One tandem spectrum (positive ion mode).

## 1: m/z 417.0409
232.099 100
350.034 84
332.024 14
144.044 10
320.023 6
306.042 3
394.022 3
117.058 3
No annotation. RT = 16.9 min

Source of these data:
Source: Streptomyces coelicolor
Instrument: Diones UltiMate 3000
Preparation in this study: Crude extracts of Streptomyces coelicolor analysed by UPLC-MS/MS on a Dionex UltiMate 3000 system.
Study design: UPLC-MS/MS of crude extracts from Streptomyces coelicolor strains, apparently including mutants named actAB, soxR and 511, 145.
Title: Streptomyces data August 2019
Tags: Streptomyces
